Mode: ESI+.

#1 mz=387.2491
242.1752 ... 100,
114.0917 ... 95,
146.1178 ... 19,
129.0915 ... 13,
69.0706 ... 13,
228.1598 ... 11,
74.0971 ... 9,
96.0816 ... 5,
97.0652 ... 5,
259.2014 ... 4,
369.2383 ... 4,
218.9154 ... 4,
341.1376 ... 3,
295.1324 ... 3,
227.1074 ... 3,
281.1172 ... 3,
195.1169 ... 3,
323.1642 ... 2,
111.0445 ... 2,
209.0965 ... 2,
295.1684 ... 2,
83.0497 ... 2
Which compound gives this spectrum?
Ion C19H35N2O6+, likely [M+H]+ of C19H34N2O6; structure open. Eluted at 4.8 min.
Chance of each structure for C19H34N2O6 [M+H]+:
COC(=O)CCCCCNC(=O)CCCCCNC(=O)CCCCC(=O)O (in silico), p=0.16
not listed, p=0.84

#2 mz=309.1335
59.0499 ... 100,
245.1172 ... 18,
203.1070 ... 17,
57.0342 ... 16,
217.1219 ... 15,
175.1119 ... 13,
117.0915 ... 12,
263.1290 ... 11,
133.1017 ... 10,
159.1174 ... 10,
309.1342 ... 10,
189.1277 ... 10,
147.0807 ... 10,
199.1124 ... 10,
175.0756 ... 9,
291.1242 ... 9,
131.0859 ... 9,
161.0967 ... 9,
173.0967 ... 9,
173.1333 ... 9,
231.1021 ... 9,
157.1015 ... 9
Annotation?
Ion C16H21O6+, likely [M+H]+ of C16H20O6; structure open. Eluted at 4.8 min.

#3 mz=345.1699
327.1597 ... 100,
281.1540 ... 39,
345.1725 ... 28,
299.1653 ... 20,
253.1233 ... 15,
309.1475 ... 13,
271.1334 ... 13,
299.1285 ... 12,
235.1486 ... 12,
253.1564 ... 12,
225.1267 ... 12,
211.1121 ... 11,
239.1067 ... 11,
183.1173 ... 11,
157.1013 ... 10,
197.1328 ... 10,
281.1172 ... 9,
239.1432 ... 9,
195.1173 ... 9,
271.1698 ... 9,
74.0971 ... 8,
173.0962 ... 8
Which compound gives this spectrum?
The ion is C20H25O5+. Eluted at 4.9 min.

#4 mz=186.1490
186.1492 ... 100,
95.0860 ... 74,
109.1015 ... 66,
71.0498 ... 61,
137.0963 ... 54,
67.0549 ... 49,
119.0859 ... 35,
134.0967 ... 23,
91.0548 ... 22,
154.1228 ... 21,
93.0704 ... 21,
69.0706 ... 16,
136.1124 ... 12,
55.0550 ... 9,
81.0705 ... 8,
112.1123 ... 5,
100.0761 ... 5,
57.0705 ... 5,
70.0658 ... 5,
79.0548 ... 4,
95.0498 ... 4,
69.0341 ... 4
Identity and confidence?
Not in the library, but it fragments like gabapentin (NCC1(CC(=O)O)CCCCC1) offset by +14.0157 = +CH2. Formula C10H19NO2, [M+H]+. The scaffold is a hypothesis. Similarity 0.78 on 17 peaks. Eluted at 5.0 min.

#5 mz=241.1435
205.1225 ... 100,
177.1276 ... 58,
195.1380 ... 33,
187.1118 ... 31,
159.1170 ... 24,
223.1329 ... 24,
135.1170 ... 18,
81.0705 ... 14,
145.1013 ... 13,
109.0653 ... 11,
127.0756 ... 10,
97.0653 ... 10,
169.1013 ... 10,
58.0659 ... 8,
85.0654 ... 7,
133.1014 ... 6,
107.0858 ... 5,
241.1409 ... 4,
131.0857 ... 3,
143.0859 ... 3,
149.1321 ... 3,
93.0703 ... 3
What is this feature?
Ion C13H21O4+, likely [M+H]+ of C13H20O4; structure open. Eluted at 5.2 min.

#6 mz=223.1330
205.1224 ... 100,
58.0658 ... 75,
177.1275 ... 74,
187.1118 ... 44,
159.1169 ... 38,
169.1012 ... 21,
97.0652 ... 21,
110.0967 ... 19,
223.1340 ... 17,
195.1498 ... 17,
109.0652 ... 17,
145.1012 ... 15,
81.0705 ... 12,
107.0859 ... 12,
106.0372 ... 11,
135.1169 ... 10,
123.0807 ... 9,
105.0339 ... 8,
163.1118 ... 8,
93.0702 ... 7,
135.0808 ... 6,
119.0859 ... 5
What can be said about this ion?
The ion is C13H19O3+. Eluted at 5.2 min.

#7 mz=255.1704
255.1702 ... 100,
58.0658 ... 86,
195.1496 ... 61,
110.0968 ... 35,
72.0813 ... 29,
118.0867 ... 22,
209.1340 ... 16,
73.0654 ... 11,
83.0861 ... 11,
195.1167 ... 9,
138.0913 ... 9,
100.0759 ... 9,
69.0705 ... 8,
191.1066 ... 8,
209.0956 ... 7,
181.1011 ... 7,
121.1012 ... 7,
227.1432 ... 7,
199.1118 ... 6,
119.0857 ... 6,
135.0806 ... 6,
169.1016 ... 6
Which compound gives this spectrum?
Ion C13H23N2O3+, likely [M+H]+ of C13H22N2O3; structure open. Class: Carboxylic acids and derivatives. Eluted at 5.2 min.

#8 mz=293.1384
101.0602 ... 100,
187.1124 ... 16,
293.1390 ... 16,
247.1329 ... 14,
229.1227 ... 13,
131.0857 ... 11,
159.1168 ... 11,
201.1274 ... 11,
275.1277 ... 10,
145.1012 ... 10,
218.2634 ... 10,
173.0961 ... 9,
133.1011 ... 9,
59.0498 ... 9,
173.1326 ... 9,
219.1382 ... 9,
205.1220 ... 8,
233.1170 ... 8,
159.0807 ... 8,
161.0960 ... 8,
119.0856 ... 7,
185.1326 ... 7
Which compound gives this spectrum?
The ion is C16H21O5+. Eluted at 5.3 min.

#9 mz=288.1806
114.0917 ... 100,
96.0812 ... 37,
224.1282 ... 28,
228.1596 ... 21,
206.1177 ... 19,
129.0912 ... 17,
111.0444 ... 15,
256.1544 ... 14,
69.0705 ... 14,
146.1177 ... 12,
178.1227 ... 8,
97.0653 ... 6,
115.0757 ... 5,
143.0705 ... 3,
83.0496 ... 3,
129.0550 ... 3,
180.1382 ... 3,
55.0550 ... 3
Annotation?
Ion C14H26NO5+, likely [M+H]+ of C14H25NO5; structure open. Class: Fatty Acyls. Eluted at 5.4 min.
Chance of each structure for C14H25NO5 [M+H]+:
COC(=O)CCCCCNC(=O)CCCCCC(=O)O (in silico), p=0.10
COC(=O)CCCCCNC(=O)CCCCC(=O)OC (in silico), p=0.05
not listed, p=0.85

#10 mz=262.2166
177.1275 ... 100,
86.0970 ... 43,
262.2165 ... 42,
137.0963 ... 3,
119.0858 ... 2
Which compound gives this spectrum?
The ion is C17H28NO+. Eluted at 5.4 min.

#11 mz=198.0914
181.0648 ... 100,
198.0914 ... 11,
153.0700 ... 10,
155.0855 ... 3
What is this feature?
The ion is C13H12NO+. Eluted at 5.5 min.

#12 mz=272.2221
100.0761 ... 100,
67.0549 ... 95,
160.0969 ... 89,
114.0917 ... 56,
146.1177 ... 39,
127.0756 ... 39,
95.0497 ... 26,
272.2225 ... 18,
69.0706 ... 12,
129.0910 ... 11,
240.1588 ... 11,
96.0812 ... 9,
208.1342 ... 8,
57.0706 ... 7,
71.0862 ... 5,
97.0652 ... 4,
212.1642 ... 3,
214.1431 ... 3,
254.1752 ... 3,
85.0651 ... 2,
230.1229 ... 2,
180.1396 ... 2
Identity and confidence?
Ion C15H30NO3+, likely [M+H]+ of C15H29NO3; structure open. Eluted at 5.5 min.

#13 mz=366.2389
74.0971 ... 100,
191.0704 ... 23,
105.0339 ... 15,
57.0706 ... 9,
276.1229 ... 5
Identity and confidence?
Ion formula probably C19H32N3O4+. This ion alone may not settle the call. Eluted at 5.6 min.

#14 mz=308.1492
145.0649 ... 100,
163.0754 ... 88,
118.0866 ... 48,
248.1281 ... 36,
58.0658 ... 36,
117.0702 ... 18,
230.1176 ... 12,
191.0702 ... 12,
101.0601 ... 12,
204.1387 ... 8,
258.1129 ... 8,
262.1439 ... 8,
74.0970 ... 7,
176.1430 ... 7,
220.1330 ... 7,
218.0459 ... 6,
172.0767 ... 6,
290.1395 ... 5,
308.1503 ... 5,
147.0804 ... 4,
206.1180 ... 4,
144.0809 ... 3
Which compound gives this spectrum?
Ion C16H22NO5+, likely [M+H]+ of C16H21NO5; structure open. Class: Carboxylic acids and derivatives. Eluted at 5.9 min.

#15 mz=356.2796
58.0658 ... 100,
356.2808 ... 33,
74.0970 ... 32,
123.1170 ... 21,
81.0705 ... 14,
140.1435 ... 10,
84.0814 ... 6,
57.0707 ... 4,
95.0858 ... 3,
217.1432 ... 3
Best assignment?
Ion C20H38NO4+, likely [M+H]+ of C20H37NO4; structure open. Class: Fatty Acyls. Eluted at 6.0 min.
Chance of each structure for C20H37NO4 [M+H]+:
COC(=O)CCCCCCCCC(=O)OC1CC(C)(C)NC(C)(C)C1 (in silico), p=0.11
CCC(C)(CC(C)(C)C(=O)OC)C(=O)OC1CC(C)(C)NC(C)(C)C1, p=0.03
not listed, p=0.86

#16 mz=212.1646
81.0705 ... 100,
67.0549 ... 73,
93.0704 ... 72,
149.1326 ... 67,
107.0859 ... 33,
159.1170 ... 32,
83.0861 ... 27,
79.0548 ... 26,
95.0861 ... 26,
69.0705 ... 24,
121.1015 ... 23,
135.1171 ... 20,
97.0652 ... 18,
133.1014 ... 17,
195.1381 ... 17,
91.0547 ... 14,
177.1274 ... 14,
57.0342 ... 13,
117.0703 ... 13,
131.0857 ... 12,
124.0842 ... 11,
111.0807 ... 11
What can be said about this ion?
The ion is C12H22NO2+. Eluted at 6.1 min.

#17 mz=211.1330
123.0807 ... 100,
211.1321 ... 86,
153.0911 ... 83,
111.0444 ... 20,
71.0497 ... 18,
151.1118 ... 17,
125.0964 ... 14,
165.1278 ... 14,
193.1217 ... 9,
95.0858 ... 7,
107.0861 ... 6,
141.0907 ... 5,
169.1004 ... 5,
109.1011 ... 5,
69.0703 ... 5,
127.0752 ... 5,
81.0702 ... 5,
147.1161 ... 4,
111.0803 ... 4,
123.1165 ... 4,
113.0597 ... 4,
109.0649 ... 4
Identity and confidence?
No confident match or formula. Eluted at 6.1 min.

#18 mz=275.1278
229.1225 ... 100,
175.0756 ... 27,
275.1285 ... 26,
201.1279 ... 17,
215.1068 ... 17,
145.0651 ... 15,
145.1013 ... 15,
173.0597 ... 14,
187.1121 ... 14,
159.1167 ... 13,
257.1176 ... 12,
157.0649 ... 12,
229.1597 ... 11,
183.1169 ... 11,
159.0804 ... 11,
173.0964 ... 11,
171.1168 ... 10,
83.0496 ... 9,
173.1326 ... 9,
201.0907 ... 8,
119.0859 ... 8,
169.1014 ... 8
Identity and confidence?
The ion is C16H19O4+. Eluted at 6.2 min.

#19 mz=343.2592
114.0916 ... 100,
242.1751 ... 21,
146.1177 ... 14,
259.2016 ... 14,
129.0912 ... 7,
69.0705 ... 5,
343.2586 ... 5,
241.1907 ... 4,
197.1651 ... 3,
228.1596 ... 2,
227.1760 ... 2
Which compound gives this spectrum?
Ion C18H35N2O4+, likely [M+H]+ of C18H34N2O4; structure open. Class: Fatty Acyls. Eluted at 6.2 min.

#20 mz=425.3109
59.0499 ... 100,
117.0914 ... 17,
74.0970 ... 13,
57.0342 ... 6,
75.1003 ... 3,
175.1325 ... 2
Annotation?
C21H44O8, seen as [M+H]+; assigned to PPG (7), CC(O)COC(C)COC(C)COC(C)COC(C)COC(C)COC(C)CO. Class: Organooxygen compounds. Eluted at 6.2 min.
Chance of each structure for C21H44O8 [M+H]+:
PPG (7), CC(O)COC(C)COC(C)COC(C)COC(C)COC(C)COC(C)CO, p=0.95
not listed, p=0.05

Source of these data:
Source given for the study: environmental samples
Mass spectrometer: Q Exactive HF
Preparation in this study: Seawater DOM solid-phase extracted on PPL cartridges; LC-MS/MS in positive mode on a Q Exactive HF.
Sample: material: seawater dissolved organic matter; extract: PPL solid-phase extraction; setting: ocean cast 43; method: LC-MS/MS positive mode, Q Exactive HF
Data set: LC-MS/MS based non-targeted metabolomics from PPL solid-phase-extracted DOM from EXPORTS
